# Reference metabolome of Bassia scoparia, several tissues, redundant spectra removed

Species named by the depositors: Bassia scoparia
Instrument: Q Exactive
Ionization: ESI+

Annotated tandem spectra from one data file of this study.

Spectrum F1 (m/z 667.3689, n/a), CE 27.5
81.0707 <99>[C6H9+] 91.0549 <117>[C7H7+] 93.0705 <199>[C7H9+] 95.0862 <161>[C7H11+] 105.0704 <94>[C8H9+] 107.0860 <137>[C8H11+] 121.0652 <136>[C8H9O+] 121.1016 <146>[C9H13+] 123.0807 <157>[C8H11O+] 131.0856 <126>[C10H11+] 145.1014 <198>[C11H13+] 149.0963 <151>[C10H13O+] 159.1169 <105>[C12H15+] 167.1070 <268>[C10H15O2+] 173.0963 <108>[C12H13O+] 173.1326 <90>[C13H17+] 219.1382 <166>[C14H19O2+] 303.1965 <123>[C19H27O3+] 357.2065 <108>[C22H29O4+] 451.2850 <182> 469.2956 <378>[C29H41O5+] 487.3059 <999>[C29H43O6+]
Ion formula C35H55O12+; adduct and structure open.

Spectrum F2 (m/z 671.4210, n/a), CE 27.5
55.0551 <181>[C4H7+] 67.0550 <248>[C5H7+] 69.0707 <625>[C5H9+] 81.0706 <999>[C6H9+] 83.0862 <400>[C6H11+] 85.0291 <367>[C4H5O2+] 93.0704 <204>[C7H9+] 95.0861 <998>[C7H11+] 97.1017 <271>[C7H13+] 107.0859 <262>[C8H11+] 109.1016 <648>[C8H13+] 111.1172 <243>[C8H15+] 123.1171 <450>[C9H15+] 125.1326 <191>[C9H17+] 137.1326 <373>[C10H17+] 145.0285 <180>[C9H5O2+] 149.1327 <387>[C11H17+] 167.1431 <226>[C11H19O+] 177.0547 <413>[C10H9O3+] 275.2731 <238>[C20H35+] 293.2838 <746>[C20H37O+] 311.2944 <244>[C20H39O2+]
Ion formula C32H63O14+; adduct and structure open.

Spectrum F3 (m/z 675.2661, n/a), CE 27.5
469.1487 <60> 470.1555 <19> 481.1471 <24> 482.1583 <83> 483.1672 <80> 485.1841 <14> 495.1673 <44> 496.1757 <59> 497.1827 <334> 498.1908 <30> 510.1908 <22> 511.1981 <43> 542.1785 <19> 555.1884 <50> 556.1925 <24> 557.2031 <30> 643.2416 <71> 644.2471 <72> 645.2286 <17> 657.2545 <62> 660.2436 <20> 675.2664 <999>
Unassigned.

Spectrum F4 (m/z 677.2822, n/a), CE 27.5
110.0970 <78>[C7H12N+] 120.0810 <81>[C8H10N+] 136.0758 <83>[C8H10NO+] 138.0917 <98>[C8H12NO+] 144.0446 <87>[C9H6NO+] 166.0864 <116>[C9H12NO2+] 172.0395 <480>[C10H6NO2+] 190.0500 <125>[C10H8NO3+] 204.0658 <999>[C11H10NO3+] 243.1136 <88>[C14H15N2O2+] 285.1239 <83>[C16H17N2O3+] 303.1339 <295>[C16H19N2O4+] 325.1189 <99>[C18H17N2O4+] 357.1448 <322>[C19H21N2O5+] 386.1505 <78>[C23H20N3O3+] 414.1448 <96>[C24H20N3O4+] 415.1530 <176>[C24H21N3O4+•] 432.1559 <116>[C24H22N3O5+] 474.1666 <232>[C26H24N3O6+] 506.1934 <129>[C27H28N3O7+] 627.2457 <864>[C34H35N4O8+] 659.2666 <104>
Likely formula C35H40N4O10 ([M+H]+, ion C35H41N4O10+). Likely class: Tetrapyrroles and derivatives.

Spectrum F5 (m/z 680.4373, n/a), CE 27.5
95.0861 <469>[C7H11+] 107.0860 <262>[C8H11+] 109.1017 <265>[C8H13+] 119.0859 <221>[C9H11+] 121.1015 <327>[C9H13+] 133.1013 <220>[C10H13+] 135.1171 <228>[C10H15+] 145.1013 <223>[C11H13+] 147.1168 <221>[C11H15+] 159.1170 <438>[C12H15+] 161.1326 <250>[C12H17+] 163.1483 <239>[C12H19+] 173.1328 <616>[C13H17+] 187.1483 <770>[C14H19+] 191.1796 <999>[C14H23+] 203.1797 <258>[C15H23+] 233.1538 <226>[C15H21O2+] 247.1695 <626>[C16H23O2+] 395.3323 <239>[C28H43O+] 437.3422 <322>[C30H45O2+] 455.3525 <855>[C30H47O3+] 483.3474 <969>[C31H47O4+]
Likely formula C37H58O10 ([M+NH4]+, ion C37H62NO10+). Likely class: Prenol lipids.
Chance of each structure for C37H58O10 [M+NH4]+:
- COC(=O)C1(C)CCC2(C(=O)OC3OC(CO)C(O)C(O)C3O)CCC3(C)C(=CCC4C5(C)CCC(O)C(C)(C)C5CCC43C)C2C1, p=0.45
- none of these, p=0.55

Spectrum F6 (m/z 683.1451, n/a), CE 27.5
69.0343 <100>[C4H5O+] 81.0342 <40>[C5H5O+] 85.0290 <70>[C4H5O2+] 97.0289 <56>[C5H5O2+] 127.0391 <41>[C6H7O3+] 231.0497 <40>[C9H11O7+] 303.0497 <999>[C15H11O7+]
Ion formula C29H31O19+; adduct and structure open. Likely class: Flavonoids.

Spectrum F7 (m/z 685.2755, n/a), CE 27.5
89.0391 <55>[C7H5+] 117.0338 <170>[C8H5O+] 145.0285 <433>[C9H5O2+] 149.0598 <59>[C9H9O2+] 151.0755 <52>[C9H11O2+] 177.0547 <999>[C10H9O3+] 194.0813 <59>[C10H12NO3+] 492.2016 <125>[C28H30NO7+]
Likely formula C38H40N2O10 ([M+H]+, ion C38H41N2O10+).

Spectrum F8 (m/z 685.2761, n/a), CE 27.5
89.0392 <118>[C7H5+] 117.0338 <304>[C8H5O+] 145.0285 <735>[C9H5O2+] 149.0598 <93>[C9H9O2+] 177.0547 <999>[C10H9O3+] 342.1336 <84>[C19H20NO5+] 492.2023 <49>[C28H30NO7+] 509.2285 <601>[C28H33N2O7+] 685.2752 <81>[C38H41N2O10+ (precursor)]
Likely formula C38H40N2O10 ([M+H]+, ion C38H41N2O10+).

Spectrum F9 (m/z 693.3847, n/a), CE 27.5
81.0706 <176>[C6H9+] 85.0291 <172>[C4H5O2+] 93.0705 <134>[C7H9+] 95.0861 <183>[C7H11+] 105.0704 <295>[C8H9+] 107.0860 <197>[C8H11+] 119.0859 <333>[C9H11+] 121.1015 <128>[C9H13+] 133.1013 <246>[C10H13+] 135.1169 <205>[C10H15+] 147.1169 <202>[C11H15+] 161.1326 <519>[C12H17+] 185.1325 <155>[C14H17+] 187.1482 <252>[C14H19+] 189.1278 <398>[C13H17O+] 189.1638 <882>[C14H21+] 235.1331 <140>[C14H19O3+] 383.2064 <131>[C20H31O7+] 587.3580 <548>[C34H51O8+] 633.3633 <999>[C35H53O10+] 647.3789 <282>[C36H55O10+] 693.3849 <159>[C37H57O12+ (precursor)]
Likely formula C37H56O12 ([M+H]+, ion C37H57O12+).

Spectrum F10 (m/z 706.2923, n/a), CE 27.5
117.0339 <118>[C8H5O+] 145.0285 <379>[C9H5O2+] 149.0599 <42>[C9H9O2+] 177.0548 <999>[C10H9O3+]
Formula C31H44O17 ([M+NH4]+), rings plus double bonds: 10. No structure assigned.

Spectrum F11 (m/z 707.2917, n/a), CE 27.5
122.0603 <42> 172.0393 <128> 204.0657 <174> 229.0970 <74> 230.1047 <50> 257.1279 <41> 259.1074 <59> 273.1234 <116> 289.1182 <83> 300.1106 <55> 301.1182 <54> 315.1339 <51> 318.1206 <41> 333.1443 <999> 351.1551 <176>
Unknown.

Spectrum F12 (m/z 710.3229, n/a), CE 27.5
79.0549 <71>[C6H7+] 81.0706 <362>[C6H9+] 91.0548 <116>[C7H7+] 93.0705 <150>[C7H9+] 95.0861 <195>[C7H11+] 97.0289 <67>[C5H5O2+] 105.0703 <269>[C8H9+] 107.0860 <180>[C8H11+] 109.1016 <79>[C8H13+] 119.0858 <715>[C9H11+] 121.1015 <302>[C9H13+] 129.0548 <62>[C6H9O3+] 133.1013 <217>[C10H13+] 135.1169 <136>[C10H15+] 147.1170 <115>[C11H15+] 159.1169 <121>[C12H15+] 161.1326 <348>[C12H17+] 175.0604 <118>[C7H11O5+] 189.1638 <999>[C14H21+] 193.0709 <128>[C7H13O6+] 217.1588 <247>[C15H21O+] 409.2220 <81>[C22H33O7+]
C31H52NO17+ fits the precursor and fragments; [M+NH4]+ of C31H48O17. Structure not assigned.

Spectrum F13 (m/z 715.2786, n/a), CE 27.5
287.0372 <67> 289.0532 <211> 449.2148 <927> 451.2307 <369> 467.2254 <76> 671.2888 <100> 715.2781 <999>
No confident match or formula.

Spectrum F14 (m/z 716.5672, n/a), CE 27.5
55.0551 <99>[C4H7+] 57.0708 <54>[C4H9+] 60.0453 <204>[C2H6NO+] 67.0551 <173>[C5H7+] 69.0707 <131>[C5H9+] 79.0550 <143>[C6H7+] 81.0706 <155>[C6H9+] 83.0862 <102>[C6H11+] 93.0705 <149>[C7H9+] 95.0861 <155>[C7H11+] 97.1020 <54>[C7H13+] 107.0860 <87>[C8H11+] 109.1016 <61>[C8H13+] 121.1015 <125>[C9H13+] 135.1170 <74>[C10H15+] 264.2687 <93>[C18H34N+] 272.2584 <52>[C16H34NO2+] 282.2790 <177>[C18H36NO+] 518.4929 <46>[C34H64NO2+] 536.5041 <999>[C34H66NO3+] 554.5146 <355>[C34H68NO4+]
Ion formula C40H78NO9+; adduct and structure open. Likely class: Sphingolipids.

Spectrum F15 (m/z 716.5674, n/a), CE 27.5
55.0551 <91>[C4H7+] 57.0709 <55>[C4H9+] 60.0453 <256>[C2H6NO+] 67.0551 <170>[C5H7+] 69.0707 <128>[C5H9+] 79.0549 <155>[C6H7+] 81.0706 <164>[C6H9+] 83.0862 <89>[C6H11+] 93.0705 <143>[C7H9+] 95.0862 <167>[C7H11+] 97.1019 <60>[C7H13+] 107.0860 <75>[C8H11+] 109.1016 <65>[C8H13+] 121.1014 <115>[C9H13+] 135.1170 <58>[C10H15+] 264.2685 <118>[C18H34N+] 272.2582 <54>[C16H34NO2+] 282.2793 <180>[C18H36NO+] 518.4935 <54>[C34H64NO2+] 536.5042 <999>[C34H66NO3+] 554.5146 <384>[C34H68NO4+]
Ion formula C40H78NO9+; adduct and structure open.

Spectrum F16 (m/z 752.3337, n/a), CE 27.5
67.0551 <292>[C5H7+] 69.0343 <305>[C4H5O+] 81.0342 <330>[C5H5O+] 81.0706 <542>[C6H9+] 85.0291 <777>[C4H5O2+] 87.0083 <287>[C3H3O3+] 91.0548 <249>[C7H7+] 93.0704 <528>[C7H9+] 95.0861 <686>[C7H11+] 97.0289 <305>[C5H5O2+] 105.0187 <277>[C3H5O4+] 105.0704 <571>[C8H9+] 107.0860 <773>[C8H11+] 109.0288 <371>[C6H5O2+] 109.1016 <568>[C8H13+] 119.0858 <447>[C9H11+] 127.0392 <637>[C6H7O3+] 133.1013 <284>[C10H13+] 135.1170 <227>[C10H15+] 145.0496 <241>[C6H9O4+] 147.1169 <508>[C11H15+] 203.1796 <999>[C15H23+]
Likely formula C33H50O18 ([M+NH4]+, ion C33H54NO18+).

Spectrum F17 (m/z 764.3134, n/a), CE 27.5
65.0394 <177>[C5H5+] 93.0341 <156>[C6H5O+] 110.0366 <167>[C6H6O2+•] 111.0445 <176>[C6H7O2+] 121.0287 <149>[C7H5O2+] 125.0600 <217>[C7H9O2+] 137.0596 <77>[C8H9O2+] 153.0547 <999>[C8H9O3+] 167.0704 <167>[C9H11O3+] 175.0752 <78>[C11H11O2+] 177.0547 <89>[C10H9O3+] 181.0497 <246>[C9H9O4+] 247.0970 <138>[C14H15O4+] 253.0864 <119>[C16H13O3+] 297.1119 <92>[C18H17O4+] 307.0964 <146>[C19H15O4+] 325.1072 <545>[C19H17O5+] 339.1227 <416>[C20H19O5+] 357.1333 <716>[C20H21O6+] 369.1336 <122>[C21H21O6+] 387.1437 <100>[C21H23O7+] 415.1384 <104>[C22H23O8+]
Likely formula C37H46O16 ([M+NH4]+, ion C37H50NO16+).

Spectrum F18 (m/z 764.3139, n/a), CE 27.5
65.0394 <201>[C5H5+] 93.0341 <137>[C6H5O+] 110.0367 <181>[C6H6O2+•] 111.0446 <232>[C6H7O2+] 121.0287 <157>[C7H5O2+] 125.0600 <217>[C7H9O2+] 137.0600 <138>[C8H9O2+] 145.0285 <128>[C9H5O2+] 153.0548 <999>[C8H9O3+] 167.0706 <192>[C9H11O3+] 177.0549 <200>[C10H9O3+] 181.0497 <438>[C9H9O4+] 247.0973 <122>[C14H15O4+] 253.0861 <127>[C16H13O3+] 297.1119 <108>[C18H17O4+] 307.0964 <153>[C19H15O4+] 325.1072 <577>[C19H17O5+] 339.1230 <433>[C20H19O5+] 357.1335 <740>[C20H21O6+] 369.1331 <104>[C21H21O6+] 387.1445 <121>[C21H23O7+] 415.1389 <213>[C22H23O8+]
Likely formula C37H46O16 ([M+NH4]+, ion C37H50NO16+).

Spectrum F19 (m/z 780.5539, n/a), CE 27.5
60.0817 <53>[C3H10N+] 86.0971 <302>[C5H12N+] 125.0001 <208>[C2H6O4P+] 184.0735 <999>[C5H15NO4P+] 780.5553 <44>[C44H79NO8P+ (precursor)]
PC 36:5, C44H78NO8P, [M+H]+; phosphatidylcholine by its class-specific fragments.

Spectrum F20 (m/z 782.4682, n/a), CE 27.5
69.0707 <107>[C5H9+] 81.0706 <252>[C6H9+] 93.0705 <149>[C7H9+] 95.0861 <451>[C7H11+] 107.0860 <247>[C8H11+] 109.1016 <286>[C8H13+] 119.0859 <195>[C9H11+] 121.1015 <251>[C9H13+] 123.1171 <144>[C9H15+] 133.1013 <166>[C10H13+] 135.1170 <190>[C10H15+] 137.1326 <114>[C10H17+] 147.1170 <120>[C11H15+] 149.1326 <236>[C11H17+] 189.1639 <239>[C14H21+] 191.1796 <400>[C14H23+] 201.1639 <340>[C15H21+] 203.1797 <310>[C15H23+] 205.1953 <300>[C15H25+] 215.1796 <139>[C16H23+] 247.1695 <231>[C16H23O2+] 439.3574 <999>[C30H47O2+]
Level 3: related to the [M+NH4]+ ion of Zingibroside R1, CC1(C)CCC2(C(=O)O)CCC3(C)C(=CCC4C5(C)CCC(OC6OC(C(=O)O)C(O)C(O)C6OC6OC(CO)C(O)C(O)C6O)C(C)(C)C5CCC43C)C2C1, with -CH2O (-30.0106 Da). Likely C41H64O13, observed as [M+NH4]+.

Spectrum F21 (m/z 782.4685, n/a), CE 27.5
81.0706 <390>[C6H9+] 93.0704 <146>[C7H9+] 95.0861 <607>[C7H11+] 107.0860 <226>[C8H11+] 109.1016 <373>[C8H13+] 119.0858 <212>[C9H11+] 121.1014 <216>[C9H13+] 123.1171 <279>[C9H15+] 133.1015 <148>[C10H13+] 135.1170 <162>[C10H15+] 137.1326 <202>[C10H17+] 149.1327 <160>[C11H17+] 189.1638 <308>[C14H21+] 191.1796 <396>[C14H23+] 201.1639 <171>[C15H21+] 203.1796 <338>[C15H23+] 205.1952 <228>[C15H25+] 215.1795 <258>[C16H23+] 247.1693 <152>[C16H23O2+] 261.1852 <140>[C17H25O2+] 393.3518 <158>[C29H45+] 439.3573 <999>[C30H47O2+]
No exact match. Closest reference: Zingibroside R1, CC1(C)CCC2(C(=O)O)CCC3(C)C(=CCC4C5(C)CCC(OC6OC(C(=O)O)C(O)C(O)C6OC6OC(CO)C(O)C(O)C6O)C(C)(C)C5CCC43C)C2C1 ([M+NH4]+ 812.4791), shifted by -30.0106 (-CH2O). So [M+NH4]+ of C41H64O13.

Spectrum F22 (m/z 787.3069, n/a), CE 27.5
91.0548 <89>[C7H7+] 93.0705 <137>[C7H9+] 103.0547 <92>[C8H7+] 121.0651 <999>[C8H9O+] 164.0709 <77>[C9H10NO2+] 201.0539 <907> 235.0755 <100>[C16H11O2+] 237.0912 <114>[C16H13O2+] 250.0627 <48> 263.0704 <168>[C17H11O3+] 265.0860 <322>[C17H13O3+] 280.0736 <63> 282.0887 <388>[C17H14O4+•] 291.0652 <250>[C18H11O4+] 297.1123 <274>[C18H17O4+] 323.0914 <688>[C19H15O5+] 364.1177 <133>[C21H18NO5+] 460.1757 <260>[C27H26NO6+] 488.1707 <461>[C28H26NO7+] 622.2282 <302>[C33H36NO11+] 650.2233 <772>[C34H36NO12+]
Likely formula C42H46N2O13 ([M+H]+, ion C42H47N2O13+).

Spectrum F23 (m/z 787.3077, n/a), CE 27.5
69.0343 <60>[C4H5O+] 85.0291 <90>[C4H5O2+] 91.0548 <89>[C7H7+] 93.0704 <135>[C7H9+] 103.0548 <100>[C8H7+] 121.0650 <999>[C8H9O+] 164.0709 <56>[C9H10NO2+] 177.0549 <47>[C10H9O3+] 201.0539 <913> 235.0754 <110>[C16H11O2+] 237.0910 <87>[C16H13O2+] 263.0705 <161>[C17H11O3+] 265.0858 <231>[C17H13O3+] 280.0732 <63> 282.0887 <287>[C17H14O4+•] 291.0652 <196>[C18H11O4+] 297.1122 <165>[C18H17O4+] 323.0913 <637>[C19H15O5+] 364.1180 <264>[C21H18NO5+] 460.1756 <487>[C27H26NO6+] 488.1705 <669>[C28H26NO7+] 650.2231 <502>[C34H36NO12+]
Likely formula C42H46N2O13 ([M+H]+, ion C42H47N2O13+). Likely class: Lignan glycosides.

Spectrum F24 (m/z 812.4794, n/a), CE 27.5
81.0706 <259>[C6H9+] 85.0291 <211>[C4H5O2+] 93.0705 <165>[C7H9+] 95.0862 <444>[C7H11+] 107.0861 <255>[C8H11+] 109.1017 <304>[C8H13+] 119.0859 <213>[C9H11+] 121.1015 <276>[C9H13+] 123.1172 <163>[C9H15+] 133.1015 <170>[C10H13+] 135.1171 <223>[C10H15+] 141.0183 <241>[C6H5O4+] 145.0498 <209>[C6H9O4+] 147.1170 <128>[C11H15+] 149.1328 <248>[C11H17+] 189.1641 <271>[C14H21+] 191.1796 <433>[C14H23+] 201.1640 <352>[C15H21+] 203.1797 <385>[C15H23+] 205.1954 <283>[C15H25+] 247.1696 <223>[C16H23O2+] 439.3576 <999>[C30H47O2+]
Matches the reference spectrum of Zingibroside R1. Formula C42H66O14, ion [M+NH4]+, structure CC1(C)CCC2(C(=O)O)CCC3(C)C(=CCC4C5(C)CCC(OC6OC(C(=O)O)C(O)C(O)C6OC6OC(CO)C(O)C(O)C6O)C(C)(C)C5CCC43C)C2C1. Isomers are not excluded.

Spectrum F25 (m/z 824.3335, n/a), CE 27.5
91.0549 <56>[C7H7+] 93.0341 <60>[C6H5O+] 103.0547 <90>[C8H7+] 106.0418 <98> 107.0497 <53>[C7H7O+] 121.0652 <128>[C8H9O+] 125.0601 <58>[C7H9O2+] 131.0494 <90>[C9H7O+] 148.0520 <56> 149.0599 <216>[C9H9O2+] 153.0910 <57>[C9H13O2+] 161.0601 <56>[C10H9O2+] 163.0755 <106>[C10H11O2+] 167.0705 <304>[C9H11O3+] 177.0548 <157>[C10H9O3+] 181.0497 <381>[C9H9O4+] 181.0858 <136>[C10H13O3+] 191.0704 <460>[C11H11O3+] 209.0810 <999>[C11H13O4+] 263.0918 <155>[C14H15O5+] 385.1284 <62>[C21H21O7+] 417.1546 <186>[C22H25O8+]
Likely formula C39H50O18 ([M+NH4]+, ion C39H54NO18+). Likely class: Lignan glycosides.
